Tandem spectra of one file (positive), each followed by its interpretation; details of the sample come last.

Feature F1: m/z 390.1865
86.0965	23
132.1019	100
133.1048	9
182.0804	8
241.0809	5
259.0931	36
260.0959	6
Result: C16H28N3O8+; most likely C16H27N3O8 as [M+H]+. No structure assigned. Retention time: 32 s.
Fragment ions: 86.0965 C5H12N+ | 132.1019 C6H14NO2+ | 182.0804 C9H12NO3+ | 259.0931 C10H15N2O6+

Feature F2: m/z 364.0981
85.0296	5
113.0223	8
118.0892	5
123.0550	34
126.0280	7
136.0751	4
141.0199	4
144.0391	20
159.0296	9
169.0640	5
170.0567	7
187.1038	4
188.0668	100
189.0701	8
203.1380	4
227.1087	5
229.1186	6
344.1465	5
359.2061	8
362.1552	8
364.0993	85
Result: C12H18N3O10+; most likely C12H17N3O10 as [M+H]+. No structure assigned. Likely class: Organooxygen compounds. Retention time: 54 s.
Chance of each structure for C12H17N3O10 [M+H]+: O=C(O)C1OC(OCCn2c([N+](=O)[O-])cnc2CO)C(O)C(O)C1O, p=24% | O=C(O)C1OC(OCc2ncc([N+](=O)[O-])n2CCO)C(O)C(O)C1O (in silico), p=4% | something else, p=72%
Fragment ions: 123.0550 C6H7N2O+ | 136.0751 C8H10NO+ | 159.0296 C6H7O5+ | 170.0567 C6H8N3O3+ | 188.0668 C6H10N3O4+ | 229.1186 C10H17N2O4+ | 364.0993 C12H18N3O10+ precursor

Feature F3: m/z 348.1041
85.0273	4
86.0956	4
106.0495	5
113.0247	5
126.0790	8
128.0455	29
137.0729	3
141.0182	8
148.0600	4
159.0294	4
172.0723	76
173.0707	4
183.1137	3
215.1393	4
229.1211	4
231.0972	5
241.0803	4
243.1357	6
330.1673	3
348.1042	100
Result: C12H18N3O9+; most likely C12H17N3O9 as [M+H]+. No structure assigned. Likely class: Organooxygen compounds. Retention time: 87 s.
Chance of each structure for C12H17N3O9 [M+H]+: Cc1ncc([N+](=O)[O-])n1CCOC1OC(C(=O)O)C(O)C(O)C1O, p=63% | something else, p=37%
Fragment ions: 86.0956 C5H12N+ | 106.0495 C3H8NO3+ | 128.0455 C4H6N3O2+ | 141.0182 C6H5O4+ | 148.0600 C5H10NO4+ | 159.0294 C6H7O5+ | 172.0723 C6H10N3O3+ | 173.0707 C10H9N2O+ | 183.1137 C9H15N2O2+ | 231.0972 C9H15N2O5+ | 348.1042 C12H18N3O9+ precursor

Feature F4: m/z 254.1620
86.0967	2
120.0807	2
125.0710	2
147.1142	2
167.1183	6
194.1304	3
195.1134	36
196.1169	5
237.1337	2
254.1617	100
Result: C11H20N5O2+; most likely C11H19N5O2 as [M+H]+. No structure assigned. Likely class: Carboxylic acids and derivatives. Retention time: 89 s.
Chance of each structure for C11H19N5O2 [M+H]+: Verpacamide A, NC(N)=NCCCC1NC(=O)C2CCCN2C1=O, p=59% | something else, p=41%
Fragment ions: 86.0967 C5H12N+ | 120.0807 C8H10N+ | 125.0710 C6H9N2O+ | 167.1183 C9H15N2O+ (loss of C2H5N3O) | 195.1134 C10H15N2O2+ (loss of CH5N3) | 237.1337 C11H17N4O2+ (loss of NH3) | 254.1617 C11H20N5O2+ precursor

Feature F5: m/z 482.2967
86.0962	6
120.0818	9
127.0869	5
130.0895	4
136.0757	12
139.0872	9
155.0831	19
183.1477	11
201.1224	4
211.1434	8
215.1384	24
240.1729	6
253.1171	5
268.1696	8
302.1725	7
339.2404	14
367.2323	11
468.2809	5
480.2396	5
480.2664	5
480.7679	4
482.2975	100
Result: C23H40N5O6+; most likely C23H39N5O6 as [M+H]+. No structure assigned. Likely class: Polypeptides. Retention time: 151 s.
Fragment ions: 86.0962 C5H12N+ | 120.0818 C8H10N+ | 127.0869 C6H11N2O+ | 136.0757 C8H10NO+ | 139.0872 C7H11N2O+ | 211.1434 C11H19N2O2+ | 215.1384 C10H19N2O3+ | 253.1171 C10H15N5O3+• | 339.2404 C19H33NO4+• | 468.2809 C22H38N5O6+ (loss of CH2) | 482.2975 C23H40N5O6+ precursor

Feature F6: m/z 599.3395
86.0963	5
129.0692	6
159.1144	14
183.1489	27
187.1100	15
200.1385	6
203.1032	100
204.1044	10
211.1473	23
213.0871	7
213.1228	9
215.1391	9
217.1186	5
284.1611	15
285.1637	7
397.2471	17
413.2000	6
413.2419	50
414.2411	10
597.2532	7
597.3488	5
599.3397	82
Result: C27H47N6O9+; most likely C27H46N6O9 as [M+H]+. No structure assigned. Likely class: Polypeptides. Retention time: 153 s.
Fragment ions: 86.0963 C5H12N+ | 129.0692 C10H9+ | 183.1489 C10H19N2O+ | 187.1100 C11H13N3+• | 211.1473 C16H19+ | 213.0871 C9H13N2O4+ | 213.1228 C10H17N2O3+ | 215.1391 C10H19N2O3+ | 217.1186 C9H17N2O4+ | 284.1611 C13H22N3O4+ | 397.2471 C21H35NO6+• | 413.2000 C13H29N6O9+ | 413.2419 C21H35NO7+• | 599.3397 C27H47N6O9+ precursor

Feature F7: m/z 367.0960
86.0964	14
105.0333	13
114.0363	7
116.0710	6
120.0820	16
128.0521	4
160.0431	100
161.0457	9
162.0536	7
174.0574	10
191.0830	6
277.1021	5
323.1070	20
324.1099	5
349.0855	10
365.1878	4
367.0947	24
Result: C16H19N2O6S+; most likely C16H18N2O6S as [M+H]+. No structure assigned. Retention time: 188 s.
Chance of each structure for C16H18N2O6S [M+H]+: CC1(C)SC(C(NC(=O)C(=O)c2ccccc2)C(=O)O)NC1C(=O)O (in silico), p=15% | CC1(C)SC(C(=O)C(NC(=O)c2ccccc2)C(=O)O)NC1C(=O)O (in silico), p=6% | something else, p=79%
Fragment ions: 86.0964 C5H12N+ | 105.0333 C7H5O+ | 114.0363 C5H8NS+ | 116.0710 C5H10NO2+ | 128.0521 C6H10NS+ | 160.0431 C6H10NO2S+ | 174.0574 C7H12NO2S+ | 323.1070 C15H19N2O4S+ (loss of CO2) | 349.0855 C16H17N2O5S+ (loss of H2O) | 367.0947 C16H19N2O6S+ precursor

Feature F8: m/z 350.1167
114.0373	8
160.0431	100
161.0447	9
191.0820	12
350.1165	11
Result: C16H20N3O4S+; most likely C16H19N3O4S as [M+H]+. No structure assigned. Retention time: 205 s.
Chance of each structure for C16H19N3O4S [M+H]+: Ampicillin, CC1(C)SC2C(NC(=O)C(N)c3ccccc3)C(=O)N2C1C(=O)O, p=30% | CC1(C)SC(C2NC(=O)C(c3ccccc3)NC2=O)NC1C(=O)O, p=13% | something else, p=57%
Fragment ions: 114.0373 C5H8NS+ | 160.0431 C6H10NO2S+ | 191.0820 C10H11N2O2+ | 350.1165 C16H20N3O4S+ precursor

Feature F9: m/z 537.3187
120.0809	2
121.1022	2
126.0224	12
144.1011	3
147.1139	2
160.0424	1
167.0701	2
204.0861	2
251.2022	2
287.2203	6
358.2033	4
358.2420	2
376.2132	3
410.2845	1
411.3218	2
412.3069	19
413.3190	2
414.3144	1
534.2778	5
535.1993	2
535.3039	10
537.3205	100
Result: C25H49N2O8S+; most likely C25H48N2O8S as [M+H]+. No structure assigned. Retention time: 280 s.
Chance of each structure for C25H48N2O8S [M+H]+: C[N+](C)(C)CC(CC(=O)[O-])OC(=O)CCCCCCCCCCCCCCC(=O)NCCS(=O)(=O)O (in silico), p=19% | something else, p=81%
Fragment ions: 120.0809 C8H10N+ | 121.1022 C9H13+ | 126.0224 C2H8NO3S+ | 144.1011 C7H14NO2+ | 160.0424 C6H10NO2S+ | 167.0701 C9H11O3+ | 204.0861 C8H14NO5+ | 358.2420 C19H36NO3S+ | 411.3218 C23H43N2O4+ | 412.3069 C23H42NO5+ | 413.3190 C23H45N2O2S+ | 537.3205 C25H49N2O8S+ precursor

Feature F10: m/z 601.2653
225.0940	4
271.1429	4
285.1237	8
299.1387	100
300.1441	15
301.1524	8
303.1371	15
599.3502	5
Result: C33H37N4O7+; most likely C33H36N4O7 as [M+H]+. No structure assigned. Likely class: Tetrapyrroles and derivatives. Retention time: 300 s.
Fragment ions: 285.1237 C16H17N2O3+ | 299.1387 C17H19N2O3+

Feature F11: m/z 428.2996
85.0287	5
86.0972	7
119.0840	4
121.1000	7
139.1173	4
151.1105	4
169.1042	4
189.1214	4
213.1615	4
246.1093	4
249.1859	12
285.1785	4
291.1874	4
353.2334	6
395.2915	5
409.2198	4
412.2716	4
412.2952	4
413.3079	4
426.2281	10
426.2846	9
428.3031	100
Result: [M+H]+ of CAR 16:2;O2, C23H41NO6 (rule-based lipid annotation). Retention time: 322 s.
Fragment ions: 85.0287 C4H5O2+ | 86.0972 C5H12N+ | 249.1859 C16H25O2+ | 353.2334 C20H33O5+ (loss of C3H9NO) | 428.3031 C23H42NO6+ precursor

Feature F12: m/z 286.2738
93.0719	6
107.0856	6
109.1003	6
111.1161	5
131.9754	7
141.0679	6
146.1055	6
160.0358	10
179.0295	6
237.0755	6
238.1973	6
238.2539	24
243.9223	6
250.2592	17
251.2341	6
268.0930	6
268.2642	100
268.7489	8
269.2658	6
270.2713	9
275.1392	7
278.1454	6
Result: C17H36NO2+; most likely C17H35NO2 as [M+H]+. No structure assigned. Retention time: 388 s.
Fragment ions: 107.0856 C8H11+ | 109.1003 C8H13+ | 111.1161 C8H15+ | 238.2539 C16H32N+ (loss of CH4O2) | 268.2642 C17H34NO+ (loss of H2O)

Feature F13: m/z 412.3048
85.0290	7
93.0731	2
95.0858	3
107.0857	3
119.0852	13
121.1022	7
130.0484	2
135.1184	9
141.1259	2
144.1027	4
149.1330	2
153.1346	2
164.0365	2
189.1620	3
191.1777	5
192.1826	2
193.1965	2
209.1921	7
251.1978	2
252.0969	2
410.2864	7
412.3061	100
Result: CAR 16:2;O, C23H41NO5, [M+H]+; acylcarnitine by its class-specific fragments. Only the carbons, unsaturation and extra oxygens of the chain are known. Retention time: 389 s.
Fragment ions: 85.0290 C4H5O2+ | 95.0858 C7H11+ | 107.0857 C8H11+ | 119.0852 C9H11+ | 121.1022 C9H13+ | 144.1027 C7H14NO2+ | 149.1330 C11H17+ | 412.3061 C23H42NO5+ precursor

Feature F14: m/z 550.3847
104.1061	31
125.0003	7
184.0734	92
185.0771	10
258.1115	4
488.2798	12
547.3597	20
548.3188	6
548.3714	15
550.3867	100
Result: Lipid LPC 20:1 (C28H56NO7P, [M+H]+); chains and positions are not fixed. Retention time: 510 s.
Fragment ions: 104.1061 C5H14NO+ | 125.0003 C2H6O4P+ | 184.0734 C5H15NO4P+ | 550.3867 C28H57NO7P+ precursor

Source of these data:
Organism or sample type: Mus musculus
Instrument: maXis
Method: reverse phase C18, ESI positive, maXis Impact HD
Material: feces
Extract: ethanol-water (9:1)
Time: 11 months
Treatment: high-fat diet
Health: NASH, obesity, HCC, ABX
Strain: C57Bl/6
Antibiotics: ampicillin, vancomycin, neomycin, metronidazole
Title: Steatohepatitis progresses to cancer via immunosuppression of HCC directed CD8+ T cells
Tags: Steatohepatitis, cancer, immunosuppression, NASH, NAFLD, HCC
